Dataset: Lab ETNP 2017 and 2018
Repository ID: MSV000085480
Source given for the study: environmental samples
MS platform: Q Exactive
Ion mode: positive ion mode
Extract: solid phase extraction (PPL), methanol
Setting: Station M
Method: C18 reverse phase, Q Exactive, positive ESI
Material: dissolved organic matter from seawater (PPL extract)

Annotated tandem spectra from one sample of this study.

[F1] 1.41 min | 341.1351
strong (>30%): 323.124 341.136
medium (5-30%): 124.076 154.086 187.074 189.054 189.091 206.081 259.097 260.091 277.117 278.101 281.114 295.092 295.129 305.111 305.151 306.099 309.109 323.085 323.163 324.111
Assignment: Ion formula C15H21N2O7+; adduct and structure open. Another ion of the same compound would help confirm this. (p = 0.90).
Fragment ions: 124.076 C7H10NO+ | 154.086 C8H12NO2+ | 189.054 C11H9O3+ | 189.091 C12H13O2+ | 206.081 C11H12NO3+ | 260.091 C14H14NO4+ loss of CH7NO3 | 278.101 C14H16NO5+ loss of CH5NO2 | 281.114 C13H17N2O5+ loss of C2H4O2 | 295.092 C13H15N2O6+ loss of C2H6O | 295.129 C14H19N2O5+ loss of CH2O2 | 306.099 C15H16NO6+ loss of H2O + NH3 | 309.109 C14H17N2O6+ loss of CH4O | 323.124 C15H19N2O6+ loss of H2O | 341.136 C15H21N2O7+ (precursor)

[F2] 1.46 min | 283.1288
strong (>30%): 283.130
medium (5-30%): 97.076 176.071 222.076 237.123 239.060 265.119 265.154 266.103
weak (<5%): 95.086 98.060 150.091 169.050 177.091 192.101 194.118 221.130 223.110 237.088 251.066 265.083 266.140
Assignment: Ion formula C13H19N2O5+; adduct and structure open. (p = 0.96).
Fragment ions: 95.086 C7H11+ | 97.076 C5H9N2+ | 98.060 C5H8NO+ | 150.091 C9H12NO+ | 169.050 C8H9O4+ | 176.071 C10H10NO2+ | 177.091 C11H13O2+ | 192.101 C11H14NO2+ loss of C2H5NO3 | 194.118 C11H16NO2+ loss of C2H3NO3 | 222.076 C11H12NO4+ loss of C2H7NO | 237.088 C11H13N2O4+ loss of C2H6O | 237.123 C12H17N2O3+ loss of CH2O2 | 265.119 C13H17N2O4+ loss of H2O | 266.103 C13H16NO5+ loss of NH3 | 283.130 C13H19N2O5+ (precursor)

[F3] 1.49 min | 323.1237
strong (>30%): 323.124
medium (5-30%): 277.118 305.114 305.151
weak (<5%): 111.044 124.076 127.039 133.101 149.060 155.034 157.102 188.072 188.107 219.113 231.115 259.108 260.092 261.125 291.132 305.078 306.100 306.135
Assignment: Ion formula C15H19N2O6+; adduct and structure open. (p = 0.92).
Fragment ions: 111.044 C6H7O2+ | 124.076 C7H10NO+ | 127.039 C6H7O3+ | 133.101 C10H13+ | 149.060 C9H9O2+ | 155.034 C7H7O4+ | 157.102 C12H13+ | 188.107 C12H14NO+ | 219.113 C12H15N2O2+ | 259.108 C14H15N2O3+ loss of CH2O2 + H2O | 260.092 C14H14NO4+ loss of CH5NO2 | 261.125 C14H17N2O3+ loss of CH2O3 | 277.118 C14H17N2O4+ loss of CH2O2 | 305.114 C15H17N2O5+ loss of H2O | 323.124 C15H19N2O6+ (precursor)
